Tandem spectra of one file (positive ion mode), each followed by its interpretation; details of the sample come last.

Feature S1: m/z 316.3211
43.0533  100.0 C3H7+, 57.0692  88.2 C4H9+, 70.0646  48.0 C4H8N+, 88.0752  42.5 C4H10NO+, 44.0487  24.2 C2H6N+, 41.0378  23.2 C3H5+, 106.0856  19.0 C4H12NO2+, 71.0851  16.7 C5H11+, 42.0332  11.7 C2H4N+, 45.0331  8.2 C2H5O+, 55.0534  3.3, 102.0908  3.1
-> Likely formula C19H41NO2 ([M+H]+, ion C19H42NO2+). (p = 0.94). Observed at 1.7 min.
Ranked candidates for C19H41NO2 [M+H]+: 2-[2-hydroxyethyl(pentadecyl)amino]ethanol, CCCCCCCCCCCCCCCN(CCO)CCO (44%); 2-[2-hydroxyethyl(13-methyltetradecyl)amino]ethanol, CC(C)CCCCCCCCCCCCN(CCO)CCO (4%); not listed (52%)

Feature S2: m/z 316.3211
43.0535  100.0 C3H7+, 57.0697  70.7 C4H9+, 70.0650  67.5 C4H8N+, 88.0754  38.3 C4H10NO+, 44.0487  21.5 C2H6N+, 41.0379  18.2 C3H5+, 106.0860  15.8 C4H12NO2+, 71.0853  13.7 C5H11+, 42.0331  12.6 C2H4N+, 45.0330  4.6 C2H5O+, 102.0905  4.4 C5H12NO+
-> Likely formula C19H41NO2 ([M+H]+, ion C19H42NO2+). (p = 0.94). Observed at 1.8 min.
Ranked candidates for C19H41NO2 [M+H]+: 2-[2-hydroxyethyl(pentadecyl)amino]ethanol, CCCCCCCCCCCCCCCN(CCO)CCO (44%); 2-[2-hydroxyethyl(13-methyltetradecyl)amino]ethanol, CC(C)CCCCCCCCCCCCN(CCO)CCO (4%); not listed (52%)

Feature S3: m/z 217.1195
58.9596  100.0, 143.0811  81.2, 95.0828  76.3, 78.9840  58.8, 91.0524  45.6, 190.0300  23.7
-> Unassigned. Observed at 1.8 min.

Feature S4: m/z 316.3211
43.0538  100.0 C3H7+, 57.0694  79.9 C4H9+, 70.0648  63.0 C4H8N+, 88.0752  47.2 C4H10NO+, 41.0378  35.1 C3H5+, 106.0856  18.1 C4H12NO2+, 44.0495  17.8 C2H6N+, 71.0851  12.6 C5H11+, 45.0328  10.4 C2H5O+, 42.0330  10.0 C2H4N+, 102.0906  7.8 C5H12NO+, 68.0487  3.8, 85.0996  3.2
-> Likely formula C19H41NO2 ([M+H]+, ion C19H42NO2+). Class: Organonitrogen compounds. (p = 0.94). Observed at 1.8 min.
Ranked candidates for C19H41NO2 [M+H]+: 2-[2-hydroxyethyl(pentadecyl)amino]ethanol, CCCCCCCCCCCCCCCN(CCO)CCO (44%); 2-[2-hydroxyethyl(13-methyltetradecyl)amino]ethanol, CC(C)CCCCCCCCCCCCN(CCO)CCO (4%); not listed (52%)

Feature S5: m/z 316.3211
43.0539  100.0 C3H7+, 57.0695  92.8 C4H9+, 70.0644  52.7 C4H8N+, 88.0749  46.9 C4H10NO+, 44.0490  38.6 C2H6N+, 42.0332  31.1 C2H4N+, 41.0381  23.6 C3H5+, 45.0340  14.4 C2H5O+, 71.0850  7.8 C5H11+, 102.0901  6.6 C5H12NO+, 106.0851  6.3 C4H12NO2+, 58.0725  4.5, 58.0648  4.4 C3H8N+, 195.0903  3.1, 163.0805  3.1, 56.0490  3.0
-> Likely formula C19H41NO2 ([M+H]+, ion C19H42NO2+). Class: Organonitrogen compounds. (p = 0.94). Observed at 1.9 min.
Ranked candidates for C19H41NO2 [M+H]+: 2-[2-hydroxyethyl(pentadecyl)amino]ethanol, CCCCCCCCCCCCCCCN(CCO)CCO (44%); 2-[2-hydroxyethyl(13-methyltetradecyl)amino]ethanol, CC(C)CCCCCCCCCCCCN(CCO)CCO (4%); not listed (52%)

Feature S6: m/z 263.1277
142.0777  100.0 C11H10+•, 85.0279  80.9 C4H5O2+ loss of C11H14O2, 181.0999  67.0 C14H13+ loss of CH6O4, 145.1000  65.6 C11H13+ loss of C4H6O4, 157.1001  62.4 C12H13+ loss of C3H6O4, 156.0920  55.1 C12H12+•, 189.1266  51.2 C13H17O+ loss of C2H2O3, 171.1154  45.6 C13H15+ loss of C2H4O4, 105.0691  43.0 C8H9+ loss of C7H10O4, 227.1074  41.1 C15H15O2+ loss of 2 H2O, 107.0850  29.5 C8H11+ loss of C7H8O4, 155.0860  29.3 C12H11+ loss of C3H8O4, 43.0175  25.0 C2H3O+, 131.0836  22.3, 166.0771  18.3 C13H10+•, 209.0956  18.1 C15H13O+ loss of 3 H2O, 91.0528  17.6 C7H7+ loss of C8H12O4, 123.0449  17.2, 199.1100  16.7 C14H15O+ loss of CH2O2 + H2O, 199.1478  16.1, 45.0332  14.6 C2H5O+, 119.0858  12.3 C9H11+ loss of C6H8O4
-> Likely formula C15H18O4 ([M+H]+, ion C15H19O4+). (p = 0.94). Observed at 1.9 min.

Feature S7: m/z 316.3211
57.0696  100.0 C4H9+, 43.0537  82.9 C3H7+, 70.0646  64.5 C4H8N+, 88.0752  57.6 C4H10NO+, 42.0332  28.4 C2H4N+, 44.0487  21.3 C2H6N+, 45.0326  17.3 C2H5O+, 71.0853  10.7 C5H11+, 84.9596  7.8, 41.0372  6.3, 60.0434  6.0 C2H6NO+, 106.0852  5.7 C4H12NO2+, 89.0766  4.2, 56.0549  4.0, 105.0681  3.9, 67.0535  3.7, 192.9388  3.5, 129.0679  3.3, 102.0908  3.2, 117.0667  3.1
-> Likely formula C19H41NO2 ([M+H]+, ion C19H42NO2+). (p = 0.93). Observed at 1.9 min.
Ranked candidates for C19H41NO2 [M+H]+: 2-[2-hydroxyethyl(pentadecyl)amino]ethanol, CCCCCCCCCCCCCCCN(CCO)CCO (44%); 2-[2-hydroxyethyl(13-methyltetradecyl)amino]ethanol, CC(C)CCCCCCCCCCCCN(CCO)CCO (4%); not listed (52%)

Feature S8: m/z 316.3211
43.0536  100.0 C3H7+, 70.0648  56.3 C4H8N+, 57.0693  46.6 C4H9+, 88.0742  23.3, 106.0851  19.9 C4H12NO2+, 42.0332  17.7 C2H4N+, 41.0375  16.1 C3H5+, 71.0844  15.8 C5H11+, 102.0916  8.3 C5H12NO+, 44.0485  8.2 C2H6N+, 170.1076  7.0, 191.0831  6.2, 69.0331  6.1 C4H5O+, 145.0991  6.1, 129.0645  6.1, 155.0170  6.0, 314.0400  5.8, 85.0997  5.7, 182.1069  5.6, 167.0851  5.4, 58.0637  5.2, 196.1235  5.2
-> Likely formula C19H41NO2 ([M+H]+, ion C19H42NO2+). Class: Organonitrogen compounds. (p = 0.91). Observed at 1.9 min.
Ranked candidates for C19H41NO2 [M+H]+: 2-[2-hydroxyethyl(pentadecyl)amino]ethanol, CCCCCCCCCCCCCCCN(CCO)CCO (44%); 2-[2-hydroxyethyl(13-methyltetradecyl)amino]ethanol, CC(C)CCCCCCCCCCCCN(CCO)CCO (4%); not listed (52%)

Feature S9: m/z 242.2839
57.0693  100.0 C4H9+ loss of C12H27N, 43.0534  78.2 C3H7+ loss of C13H29N, 71.0845  31.6 C5H11+ loss of C11H25N, 242.2852  21.8 C16H36N+ (precursor), 79.0518  9.6, 141.0216  8.2, 46.0634  7.6, 41.0369  6.6, 67.0529  6.3, 109.0636  5.6, 145.0956  5.0, 46.0390  4.2, 151.1125  3.2
-> Ion formula C16H36N+; adduct and structure open. (p = 1.00). Observed at 2.0 min.

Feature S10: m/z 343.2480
81.0694  100.0 C6H9+, 57.0331  94.5 C3H5O+, 57.0695  78.9 C4H9+, 83.0849  73.8 C6H11+, 135.1172  73.2 C10H15+, 69.0692  65.9 C5H9+, 109.1010  62.9 C8H13+, 121.1008  62.6 C9H13+, 95.0852  58.0 C7H11+, 97.1017  53.5 C7H13+, 97.0648  46.8 C6H9O+, 149.1326  45.9 C11H17+ loss of C8H18O5, 125.0962  42.2 C8H13O+, 107.0850  41.1 C8H11+, 93.0697  40.5 C7H9+, 71.0850  35.9 C5H11+, 55.0531  35.7 C4H7+, 153.1273  35.3 C10H17O+ loss of C9H18O4, 205.1948  34.7, 269.2121  34.1 C16H29O3+ loss of C3H6O2, 223.2047  31.5, 163.1470  30.0 C12H19+ loss of C7H16O5
-> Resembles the [M+H-H2O]+ spectrum of MG 16:1 (m/z 311.2581); the precursor differs by +O2. That gives C19H35O5+. Likely change: two more oxygens. The formula is firmer than the structure. Observed at 2.1 min.

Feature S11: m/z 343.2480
69.0697  100.0 C5H9+, 81.0699  95.8 C6H9+, 83.0853  94.8 C6H11+, 95.0851  94.4 C7H11+, 121.1010  88.6 C9H13+, 57.0332  79.7 C3H5O+, 109.1012  71.8 C8H13+, 97.1005  64.4 C7H13+, 205.1957  62.2, 57.0698  60.0 C4H9+, 107.0858  57.4 C8H11+, 123.1169  56.2 C9H15+, 149.1328  54.6 C11H17+ loss of C8H18O5, 67.0543  51.2 C5H7+, 223.2051  50.9, 71.0857  50.9 C5H11+, 93.0696  50.7 C7H9+, 269.2108  50.7 C16H29O3+ loss of C3H6O2, 135.1165  50.5 C10H15+, 85.1007  47.0 C6H13+, 125.0961  41.9 C8H13O+, 343.2476  39.1 C19H35O5+ (precursor)
-> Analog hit: MG 16:1 | [M+H-H2O]+ | delta +31.9898 | +O2. That gives C19H35O5+. Suggests two more oxygens. The link is tentative. Observed at 2.1 min.

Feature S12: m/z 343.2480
83.0852  100.0 C6H11+, 95.0854  99.0 C7H11+, 81.0696  86.3 C6H9+, 205.1946  85.5, 69.0696  77.1 C5H9+, 121.1008  69.2 C9H13+, 123.1168  66.0 C9H15+, 109.1008  57.9 C8H13+, 343.2480  57.7 C19H35O5+ (precursor), 97.1008  55.2 C7H13+, 269.2099  52.4 C16H29O3+ loss of C3H6O2, 57.0696  50.5 C4H9+, 57.0334  50.1 C3H5O+, 135.1168  49.1 C10H15+, 67.0541  46.8 C5H7+, 223.2052  45.2, 125.0957  44.4 C8H13O+, 71.0852  43.3 C5H11+, 97.0645  42.4 C6H9O+, 153.1267  39.7 C10H17O+ loss of C9H18O4, 149.1320  39.4 C11H17+ loss of C8H18O5, 55.0538  38.9 C4H7+
-> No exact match. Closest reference: MG 16:1 ([M+H-H2O]+ 311.2581), shifted by +31.9898 (+O2). Ion formula C19H35O5+. Likely change: two more oxygens. The scaffold is a hypothesis. Observed at 2.1 min.

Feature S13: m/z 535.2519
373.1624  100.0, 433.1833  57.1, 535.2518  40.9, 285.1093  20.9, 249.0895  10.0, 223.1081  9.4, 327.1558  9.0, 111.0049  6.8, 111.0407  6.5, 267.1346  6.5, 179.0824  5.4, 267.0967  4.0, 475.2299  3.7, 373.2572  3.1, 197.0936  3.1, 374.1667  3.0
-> Unknown. Observed at 2.2 min.

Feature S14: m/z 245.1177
157.1006  100.0 C12H13+ loss of C3H4O3, 227.1057  42.2 C15H15O2+ loss of H2O, 171.1170  38.7 C13H15+ loss of C2H2O3, 156.0935  34.3 C12H12+•, 245.1169  31.4 C15H17O3+ (precursor), 189.1265  22.6 C13H17O+ loss of C2O2, 199.1123  22.6 C14H15O+ loss of CH2O2, 181.1010  19.3 C14H13+ loss of CH2O2 + H2O, 145.1007  15.9 C11H13+ loss of C4H4O3, 142.0776  15.7 C11H10+•, 133.1001  12.9 C10H13+ loss of C5H4O3, 43.0178  10.4 C2H3O+, 175.1110  9.9 C12H15O+ loss of C3H2O2, 217.1202  9.8 C14H17O2+ loss of CO, 155.0846  7.0 C12H11+ loss of C3H6O3, 85.0287  6.6 C4H5O2+ loss of C11H12O, 173.1307  6.5 C13H17+ loss of C2O3, 141.0688  5.4 C11H9+ loss of C4H8O3, 55.0531  5.2 C4H7+ loss of C11H10O3, 131.0842  5.0 C10H11+ loss of C5H6O3, 43.0546  4.0 C3H7+, 111.0809  3.8
-> Ion formula C15H17O3+; adduct and structure open. (p = 1.00). Observed at 2.5 min.

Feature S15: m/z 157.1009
142.0775  100.0 C11H10+•, 141.0698  60.6 C11H9+ loss of CH4, 115.0536  12.2 C9H7+ loss of C3H6, 142.1225  4.5, 105.0708  4.3 C8H9+ loss of C4H4
-> Ion formula C12H13+; adduct and structure open. (p = 1.00). Observed at 2.5 min.

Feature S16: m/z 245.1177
157.1004  100.0 C12H13+ loss of C3H4O3, 171.1164  44.8 C13H15+ loss of C2H2O3, 156.0930  40.4 C12H12+•, 227.1053  27.3 C15H15O2+ loss of H2O, 133.1011  24.3 C10H13+ loss of C5H4O3, 245.1171  23.7 C15H17O3+ (precursor), 181.1017  20.8 C14H13+ loss of CH2O2 + H2O, 142.0787  12.4, 43.0168  11.8 C2H3O+, 217.1216  11.4 C14H17O2+ loss of CO, 199.1120  8.7 C14H15O+ loss of CH2O2, 147.1188  8.1, 189.1256  8.1 C13H17O+ loss of C2O2, 163.0891  6.2, 145.1007  5.9 C11H13+ loss of C4H4O3, 173.1320  3.4, 43.0065  3.4, 141.0698  3.3, 170.0718  3.1, 218.1264  3.1, 119.0854  3.1, 161.0584  3.0
-> Ion formula C15H17O3+; adduct and structure open. (p = 1.00). Observed at 2.5 min.

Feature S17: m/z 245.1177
142.0776  100.0 C11H10+•, 157.1005  95.0 C12H13+ loss of C3H4O3, 156.0929  81.8 C12H12+•, 129.0699  56.9 C10H9+ loss of C5H8O3, 141.0691  55.5 C11H9+ loss of C4H8O3, 181.1003  32.2 C14H13+ loss of CH2O2 + H2O, 171.1177  31.9, 145.1009  31.8 C11H13+ loss of C4H4O3, 155.0855  30.2 C12H11+ loss of C3H6O3, 43.0174  29.1, 166.0768  29.1 C13H10+•, 153.0713  18.2, 133.1012  15.1 C10H13+ loss of C5H4O3, 175.1108  13.6, 209.0960  13.0, 119.0864  12.7 C9H11+ loss of C6H6O3, 131.0852  11.5 C10H11+ loss of C5H6O3, 143.0838  11.1, 85.0278  10.6, 79.0519  8.4, 111.0799  6.9, 159.0784  6.7
-> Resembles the [M+H]+ spectrum of Pterosin A (Cc1cc2c(c(C)c1CCO)C(=O)C(C)(CO)C2, m/z 249.1485); the precursor differs by -H4. That gives C15H16O3 ([M+H]+). The scaffold is a hypothesis. Observed at 2.5 min.

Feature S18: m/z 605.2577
255.1013  100.0 C16H15O3+, 161.0959  95.5 C11H13O+, 189.0904  84.0 C12H13O2+, 203.1060  50.9 C13H15O2+, 309.1437  50.6 C18H22NaO3+, 143.0849  46.6 C11H11+, 71.0855  41.8 C5H11+, 231.1008  40.4 C14H15O3+, 43.0176  39.4 C2H3O+, 171.0794  36.8 C12H11O+, 237.0862  35.6 C14H14NaO2+, 69.0315  34.1 C2H6NaO+, 185.0958  26.3 C13H13O+, 166.0770  25.4 C13H10+•, 281.1499  25.3 C17H22NaO2+, 172.0889  25.2 C12H12O+•, 169.0634  25.1 C12H9O+, 106.0738  25.0, 145.1003  24.9 C11H13+, 67.0529  24.7 C5H7+, 137.0198  24.6 C5H6NaO3+, 300.0665  24.0
-> Likely formula C29H42O12 ([M+Na]+, ion C29H42NaO12+). This ion alone may not settle the call. (p = 0.92). Observed at 2.6 min.

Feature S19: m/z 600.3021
463.2325  100.0 C25H35O8+ loss of C4H11NO4, 600.3010  25.1 C29H46NO12+ (precursor), 277.1058  21.7 C15H17O5+, 523.2520  21.0 C27H39O10+ loss of C2H7NO2, 143.0856  14.6 C11H11+, 231.1002  13.3 C14H15O3+, 347.1497  13.1 C19H23O6+, 217.0839  10.9 C13H13O3+, 319.1538  10.7 C18H23O5+, 365.1594  9.9 C19H25O7+, 375.1802  9.8 C21H27O6+, 161.0951  7.6 C11H13O+, 259.0951  7.6 C15H15O4+, 259.1705  5.9 C17H23O2+, 464.2344  5.5, 349.1608  4.8, 241.0860  4.5 C15H13O3+, 171.0803  4.4 C12H11O+, 463.3122  3.8, 160.0874  3.5
-> Likely formula C29H42O12 ([M+NH4]+, ion C29H46NO12+). (p = 0.98). Observed at 2.6 min.

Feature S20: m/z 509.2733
277.1073  100.0 C15H17O5+, 365.1591  37.8 C19H25O7+ loss of C8H16O2, 217.0861  35.4 C13H13O3+, 231.1013  30.8 C14H15O3+, 249.1113  23.4 C14H17O4+, 143.0851  22.0 C11H11+, 251.0910  18.2 C13H15O5+, 509.2756  17.3 C27H41O9+ (precursor), 259.0959  13.8 C15H15O4+, 375.2163  12.6 C22H31O5+ loss of C5H10O4, 383.1706  12.1 C19H27O8+ loss of C8H14O, 245.1161  12.0 C15H17O3+, 295.1183  11.7 C15H19O6+, 127.1108  11.5 C8H15O+, 347.1483  10.9 C19H23O6+ loss of C8H18O3, 189.0910  10.8 C12H13O2+, 187.0750  9.4 C12H11O2+, 215.1060  9.3 C14H15O2+, 491.2609  7.4 C27H39O8+ loss of H2O, 337.1658  7.3 C18H25O6+ loss of C9H16O3, 173.0953  6.8 C12H13O+, 83.0484  6.7 C5H7O+
-> Likely formula C27H40O9 ([M+H]+, ion C27H41O9+). (p = 0.94). Observed at 2.6 min.

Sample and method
Sample origin: Thapsia garganica
Preparation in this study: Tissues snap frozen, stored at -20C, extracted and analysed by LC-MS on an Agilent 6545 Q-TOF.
Data set: Thapsia Chemical Defense
Repository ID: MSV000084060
